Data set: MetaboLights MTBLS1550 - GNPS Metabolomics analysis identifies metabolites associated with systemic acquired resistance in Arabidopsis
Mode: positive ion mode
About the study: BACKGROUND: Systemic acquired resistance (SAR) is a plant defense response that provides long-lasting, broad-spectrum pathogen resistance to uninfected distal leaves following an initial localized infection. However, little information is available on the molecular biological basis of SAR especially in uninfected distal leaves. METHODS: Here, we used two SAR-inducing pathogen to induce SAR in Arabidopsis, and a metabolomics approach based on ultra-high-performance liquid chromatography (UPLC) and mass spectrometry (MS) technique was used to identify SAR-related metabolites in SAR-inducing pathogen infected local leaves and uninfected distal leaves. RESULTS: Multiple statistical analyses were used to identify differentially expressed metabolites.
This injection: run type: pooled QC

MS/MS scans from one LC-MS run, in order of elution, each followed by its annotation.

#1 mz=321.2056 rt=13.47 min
91.055[9] [C7H7+]|93.070[10] [C7H9+]|105.070[8] [C8H9+]|145.101[11] [C11H13+]|149.096[11] [C10H13O+]|
163.112[12] [C11H15O+]|219.174[9] [C15H23O+]|247.169[20] [C16H23O2+]|265.180[20] [C16H25O3+]|321.206[100] [C19H29O4+ precursor]
Which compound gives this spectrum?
Ion formula C19H29O4+; adduct and structure open.

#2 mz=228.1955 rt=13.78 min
55.055[36] [C4H7+]|67.055[49] [C5H7+]|69.071[20] [C5H9+]|81.070[51] [C6H9+]|83.086[37] [C6H11+]|
95.086[100] [C7H11+]|97.102[27] [C7H13+]|109.101[59] [C8H13+]|175.148[75] [C13H19+]|193.159[34] [C13H21O+]
Annotation?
Ion formula C13H26NO2+; adduct and structure open. Class: Fatty Acyls.

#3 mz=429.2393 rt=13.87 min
57.034[6] [C3H5O+]|67.055[6] [C5H7+]|79.055[5] [C6H7+]|81.070[7] [C6H9+]|93.070[8] [C7H9+]|
113.000[69] [CH6O4P+]|169.026[100] [C4H10O5P+]|243.211[10] [C18H27+]|261.221[27] [C18H29O+]|429.239[39] [C22H38O6P+ precursor]
What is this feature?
Ion formula C22H38O6P+; adduct and structure open. Another ion of the same compound would help confirm this.

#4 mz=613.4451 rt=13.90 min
67.055[14] [C5H7+]|71.050[9] [C4H7O+]|79.055[22] [C6H7+]|81.070[23] [C6H9+]|91.055[13] [C7H7+]|
93.070[21] [C7H9+]|95.086[10] [C7H11+]|105.070[10] [C8H9+]|121.101[12] [C9H13+]|613.446[100] [C38H61O6+ precursor]
Which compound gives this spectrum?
Ion formula C38H61O6+; adduct and structure open.

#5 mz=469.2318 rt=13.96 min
55.055[4] [C4H7+]|67.055[11] [C5H7+]|79.055[5] [C6H7+]|81.070[10] [C6H9+]|93.070[5] [C7H9+]|
95.086[6] [C7H11+]|109.102[4] [C8H13+]|134.982[39] [CH5NaO4P+]|335.257[13]|469.232[100] [C22H39NaO7P+ precursor]
What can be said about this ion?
Ion C22H39NaO7P+, likely [M+Na]+ of C22H39O7P; structure open.

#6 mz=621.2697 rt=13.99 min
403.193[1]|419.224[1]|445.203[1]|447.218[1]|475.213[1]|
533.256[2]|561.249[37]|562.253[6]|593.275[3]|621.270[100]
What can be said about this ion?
Unknown.

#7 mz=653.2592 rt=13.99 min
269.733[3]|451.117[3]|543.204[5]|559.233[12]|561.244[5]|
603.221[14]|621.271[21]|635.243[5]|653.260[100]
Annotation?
No annotation.

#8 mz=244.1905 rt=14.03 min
55.055[61] [C4H7+]|69.071[45] [C5H9+]|81.071[45] [C6H9+]|83.086[66] [C6H11+]|95.086[32] [C7H11+]|
97.102[55] [C7H13+]|121.101[33] [C9H13+]|163.148[100] [C12H19+]|181.159[82] [C12H21O+]|226.180[29] [C13H24NO2+]
What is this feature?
Ion formula C13H26NO3+; adduct and structure open.

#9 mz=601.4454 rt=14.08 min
67.055[40] [C5H7+]|81.070[42] [C6H9+]|91.055[19] [C7H7+]|93.070[19] [C7H9+]|95.086[26] [C7H11+]|
275.200[61] [C18H27O2+]|309.242[36] [C19H33O3+]|349.237[30] [C21H33O4+]|583.435[100] [C37H59O5+]|601.447[35] [C37H61O6+ precursor]
Which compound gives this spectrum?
Best ion formula, uncertain: C37H61O6+.

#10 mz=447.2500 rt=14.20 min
67.055[22] [C5H7+]|81.070[29] [C6H9+]|93.070[16] [C7H9+]|95.086[22] [C7H11+]|113.000[56] [CH6O4P+]|
169.026[39] [C4H10O5P+]|261.221[23] [C18H29O+]|335.258[100] [C21H35O3+]|429.240[28] [C22H38O6P+]|447.249[16] [C22H40O7P+ precursor]
What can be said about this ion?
Ion C22H40O7P+, likely [M+H]+ of C22H39O7P; structure open. Class: Glycerophospholipids.
Ranked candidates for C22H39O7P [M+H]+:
CCC=CCC=CCC=CCCCCCCCC(=O)OCC(O)COP(=O)(O)OC (in silico) 0.11
CCC=CCC=CCC=CCCCCCCCC(=O)OC(CO)COP(=O)(O)OC (in silico) 0.04
none of these 0.85

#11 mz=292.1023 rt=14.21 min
60.045[30] [C2H6NO+]|98.984[33]|103.039[25] [C4H7O3+]|121.029[75] [C7H5O2+]|167.034[47] [C8H7O4+]|
197.045[37] [C9H9O5+]|214.071[26] [C9H12NO5+]|232.081[34]|274.092[100] [C11H16NO7+]|292.103[91] [C11H18NO8+ precursor]
What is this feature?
Ion formula C11H18NO8+; adduct and structure open. Class: Organooxygen compounds.

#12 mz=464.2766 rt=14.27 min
67.055[8] [C5H7+]|79.055[8] [C6H7+]|81.071[8] [C6H9+]|93.070[9] [C7H9+]|95.086[15] [C7H11+]|
113.000[16] [CH6O4P+]|169.026[28] [C4H10O5P+]|261.222[9] [C18H29O+]|335.258[100] [C21H35O3+]|429.240[24] [C22H38O6P+]
Best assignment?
Ion C22H43NO7P+, likely [M+NH4]+ of C22H39O7P; structure open. Class: Glycerophospholipids.
Ranked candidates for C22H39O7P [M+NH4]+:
CCC=CCC=CCC=CCCCCCCCC(=O)OCC(O)COP(=O)(O)OC (in silico) 0.16
CCC=CCC=CCC=CCCCCCCCC(=O)OC(CO)COP(=O)(O)OC (in silico) 0.03
none of these 0.81

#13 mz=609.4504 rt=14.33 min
67.055[14] [C5H7+]|79.055[13] [C6H7+]|81.071[17] [C6H9+]|91.054[11] [C7H7+]|93.070[17] [C7H9+]|
95.086[12] [C7H11+]|105.070[12] [C8H9+]|119.086[8] [C9H11+]|275.200[26] [C18H27O2+]|609.451[100] [C39H61O5+ precursor]
Identity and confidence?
Ion formula C39H61O5+; adduct and structure open.

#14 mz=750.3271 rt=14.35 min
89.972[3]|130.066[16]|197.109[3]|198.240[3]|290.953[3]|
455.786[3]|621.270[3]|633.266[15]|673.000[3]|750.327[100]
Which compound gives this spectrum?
No annotation.

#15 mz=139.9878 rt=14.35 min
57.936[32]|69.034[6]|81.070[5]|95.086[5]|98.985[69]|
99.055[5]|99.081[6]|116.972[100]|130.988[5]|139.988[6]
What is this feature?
No confident match or formula.

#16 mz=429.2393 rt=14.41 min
67.055[6] [C5H7+]|79.055[5] [C6H7+]|81.070[6] [C6H9+]|93.070[5] [C7H9+]|107.086[5] [C8H11+]|
113.000[58] [CH6O4P+]|169.026[100] [C4H10O5P+]|243.211[10] [C18H27+]|261.221[25] [C18H29O+]|429.240[31] [C22H38O6P+ precursor]
Best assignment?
Ion formula C22H38O6P+; adduct and structure open. Another ion of the same compound would help confirm this.

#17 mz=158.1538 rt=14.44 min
57.034[7] [C3H5O+]|57.071[13] [C4H9+]|72.045[18] [C3H6NO+]|74.097[7] [C4H12N+]|76.934[7]|
100.076[7] [C5H10NO+]|102.092[27] [C5H12NO+]|117.103[14]|117.960[11]|158.154[100] [C9H20NO+ precursor]
Best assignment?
Ion C9H20NO+, likely [M+H]+ of C9H19NO; structure open.
Ranked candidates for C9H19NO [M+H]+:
isovaleryl diethylamide, CCN(CC)C(=O)CC(C)C 0.08
N,N-diethylpentanamide, CCCCC(=O)N(CC)CC 0.04
N-(2-methylpropyl)pentanamide, CCCCC(=O)NCC(C)C 0.03
none of these 0.85

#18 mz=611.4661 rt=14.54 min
67.055[15] [C5H7+]|79.055[14] [C6H7+]|81.070[16] [C6H9+]|91.054[10] [C7H7+]|93.070[13] [C7H9+]|
95.086[16] [C7H11+]|105.070[12] [C8H9+]|119.086[10] [C9H11+]|133.101[9] [C10H13+]|611.467[100] [C39H63O5+ precursor]
Identity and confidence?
Ion formula C39H63O5+; adduct and structure open.

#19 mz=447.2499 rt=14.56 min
67.055[25] [C5H7+]|81.070[28] [C6H9+]|93.070[20] [C7H9+]|95.086[25] [C7H11+]|113.000[100] [CH6O4P+]|
169.026[69] [C4H10O5P+]|261.221[32] [C18H29O+]|335.258[86] [C21H35O3+]|429.240[64] [C22H38O6P+]|447.249[23] [C22H40O7P+ precursor]
Identity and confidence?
Ion C22H40O7P+, likely [M+H]+ of C22H39O7P; structure open. Class: Glycerophospholipids.
Ranked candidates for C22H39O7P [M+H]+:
CCC=CCC=CCC=CCCCCCCCC(=O)OCC(O)COP(=O)(O)OC (in silico) 0.11
CCC=CCC=CCC=CCCCCCCCC(=O)OC(CO)COP(=O)(O)OC (in silico) 0.04
none of these 0.85

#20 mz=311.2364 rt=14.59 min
69.071[80] [C5H9+]|81.070[54] [C6H9+]|93.070[87] [C7H9+]|95.050[62] [C6H7O+]|95.086[100] [C7H11+]|
105.070[49] [C8H9+]|107.086[54] [C8H11+]|119.086[50] [C9H11+]|121.102[58] [C9H13+]|311.236[82] [C22H31O+ precursor]
Annotation?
Ion formula C22H31O+; adduct and structure open.
Ranked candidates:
Desogestrel, C#CC1(O)CCC2C3CCC4=CCCCC4C3C(=C)CC21CC as [M+H]+ 0.07
CC(C=CC=C(C)C1=CC2=C(C)CCCC2(C)CCC1)=CC=O as [M+H]+ 0.07
CC(C=CC=C(C)C1=CC2=C(CCC1)CCCC2(C)C)=CC=O as [M+H]+ 0.06
CC12Cc3cocc3CC1CCC1C2CCC2(C)C1CCC2(C)O as [M+H-H2O]+ 0.04
none of these 0.76

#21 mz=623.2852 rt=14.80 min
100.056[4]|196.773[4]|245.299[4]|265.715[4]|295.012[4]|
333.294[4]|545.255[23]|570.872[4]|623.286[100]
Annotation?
Unassigned.

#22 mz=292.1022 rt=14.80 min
60.045[30] [C2H6NO+]|98.985[25]|112.040[23] [C5H6NO2+]|121.029[75] [C7H5O2+]|150.055[21] [C8H8NO2+]|
167.034[58] [C8H7O4+]|197.045[32] [C9H9O5+]|232.081[28] [C9H14NO6+]|274.092[100] [C11H16NO7+]|292.102[81] [C11H18NO8+ precursor]
What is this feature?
Ion formula C11H18NO8+; adduct and structure open. Class: Organooxygen compounds.

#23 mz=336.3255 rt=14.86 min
55.055[33] [C4H7+]|67.055[38] [C5H7+]|69.071[41] [C5H9+]|81.070[57] [C6H9+]|83.086[29] [C6H11+]|
93.070[23] [C7H9+]|95.086[50] [C7H11+]|109.101[26] [C8H13+]|319.299[52]|336.325[100] [C22H42NO+ precursor]
Annotation?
Ion formula C22H42NO+; adduct and structure open.

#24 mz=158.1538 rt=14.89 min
57.071[11] [C4H9+]|72.045[14] [C3H6NO+]|74.097[8] [C4H12N+]|76.934[5]|100.076[8] [C5H10NO+]|
102.092[26] [C5H12NO+]|117.103[18]|117.960[8]|135.970[6]|158.154[100] [C9H20NO+ precursor]
Identity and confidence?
Ion C9H20NO+, likely [M+H]+ of C9H19NO; structure open.
Ranked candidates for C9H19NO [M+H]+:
isovaleryl diethylamide, CCN(CC)C(=O)CC(C)C 0.09
N,N-diethylpentanamide, CCCCC(=O)N(CC)CC 0.04
N-(2-methylpropyl)pentanamide, CCCCC(=O)NCC(C)C 0.03
none of these 0.84

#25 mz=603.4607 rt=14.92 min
67.055[15] [C5H7+]|81.071[15] [C6H9+]|93.070[19] [C7H9+]|95.086[17] [C7H11+]|275.200[48] [C18H27O2+]|
311.258[27] [C19H35O3+]|349.237[21] [C21H33O4+]|585.451[100] [C37H61O5+]|586.453[15]|603.461[48] [C37H63O6+ precursor]
Best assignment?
Best ion formula, uncertain: C37H63O6+.

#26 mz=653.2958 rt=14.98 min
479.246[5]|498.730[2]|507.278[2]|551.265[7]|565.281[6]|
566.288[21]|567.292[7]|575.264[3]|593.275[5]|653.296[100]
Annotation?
Unknown.

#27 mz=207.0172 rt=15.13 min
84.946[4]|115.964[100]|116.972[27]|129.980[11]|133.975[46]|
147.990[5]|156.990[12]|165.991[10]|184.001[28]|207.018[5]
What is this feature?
Unknown.

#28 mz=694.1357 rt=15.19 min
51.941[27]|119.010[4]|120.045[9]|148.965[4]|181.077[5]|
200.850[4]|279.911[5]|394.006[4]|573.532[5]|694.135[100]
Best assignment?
Not annotated.

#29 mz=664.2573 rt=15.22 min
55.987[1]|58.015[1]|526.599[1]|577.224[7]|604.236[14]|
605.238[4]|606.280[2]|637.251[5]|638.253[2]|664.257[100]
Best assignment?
Unknown.

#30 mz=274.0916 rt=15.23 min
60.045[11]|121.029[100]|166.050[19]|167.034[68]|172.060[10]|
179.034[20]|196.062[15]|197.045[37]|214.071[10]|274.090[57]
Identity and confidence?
No confident match or formula.

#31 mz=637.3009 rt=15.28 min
406.212[1]|420.235[2]|421.239[2]|459.217[2] [C29H31O5+]|545.254[38] [C31H35N3O6+•]|
546.260[8]|563.265[2] [C34H35N4O4+]|573.249[9]|605.277[9] [C36H37N4O5+]|637.301[100] [C37H41N4O6+ precursor]
Which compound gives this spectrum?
Ion C37H41N4O6+, likely [M+H]+ of C37H40N4O6; structure open. Class: Tetrapyrroles and derivatives.
Ranked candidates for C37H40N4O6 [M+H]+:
C=Cc1c(C)c2cc3[nH]c(cc4nc(c(CC(=O)OC)c5nc(cc1[nH]2)C(C)=C5C(=O)OC)C(CCC(=O)OC)C4C)c(C)c3C=C 0.33
C=Cc1cc2cc3[nH]c(cc4nc(cc5nc(cc1[nH]2)C(C)=C5CCC(=O)OC)C(CCC(=O)OC)=C4C)c(C)c3CCC(=O)OC 0.03
none of these 0.64

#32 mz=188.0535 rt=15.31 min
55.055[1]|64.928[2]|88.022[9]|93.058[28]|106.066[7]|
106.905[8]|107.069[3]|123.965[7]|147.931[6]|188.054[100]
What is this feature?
Unknown.

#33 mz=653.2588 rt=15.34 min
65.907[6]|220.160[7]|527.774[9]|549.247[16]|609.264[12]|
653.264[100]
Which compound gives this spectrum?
Unknown.

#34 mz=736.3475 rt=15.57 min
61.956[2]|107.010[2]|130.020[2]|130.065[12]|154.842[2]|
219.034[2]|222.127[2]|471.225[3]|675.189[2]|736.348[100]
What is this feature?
Unknown.

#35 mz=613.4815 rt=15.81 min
55.055[22] [C4H7+]|67.055[32] [C5H7+]|79.055[26] [C6H7+]|81.070[31] [C6H9+]|93.070[29] [C7H9+]|
95.086[30] [C7H11+]|105.070[10] [C8H9+]|109.102[10] [C8H13+]|145.101[20] [C11H13+]|613.483[100] [C39H65O5+ precursor]
What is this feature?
Ion formula C39H65O5+; adduct and structure open. Class: Glycerolipids.

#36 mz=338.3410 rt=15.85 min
55.055[10] [C4H7+]|57.071[18] [C4H9+]|67.055[7] [C5H7+]|69.070[26] [C5H9+]|81.070[8] [C6H9+]|
83.086[25] [C6H11+]|97.102[9] [C7H13+]|303.306[9] [C22H39+]|321.317[17] [C22H41O+]|338.341[100] [C22H44NO+ precursor]
Which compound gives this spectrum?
Ion formula C22H44NO+; adduct and structure open.

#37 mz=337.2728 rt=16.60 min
67.055[11] [C5H7+]|79.927[7]|81.070[9] [C6H9+]|83.086[7] [C6H11+]|95.086[12] [C7H11+]|
101.938[6]|172.980[8]|185.008[7]|202.082[7]|337.274[100] [C21H37O3+ precursor]
Identity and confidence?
Ion formula C21H37O3+; adduct and structure open.

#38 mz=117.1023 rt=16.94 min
72.045[56] [C3H6NO+]|74.097[100] [C4H12N+]|75.100[3]|86.097[12]|100.076[72] [C5H10NO+]|
117.102[37] [C5H13N2O+ precursor]
Which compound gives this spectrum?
Ion formula C5H13N2O+; adduct and structure open. Class: Organic carbonic acids and derivatives.
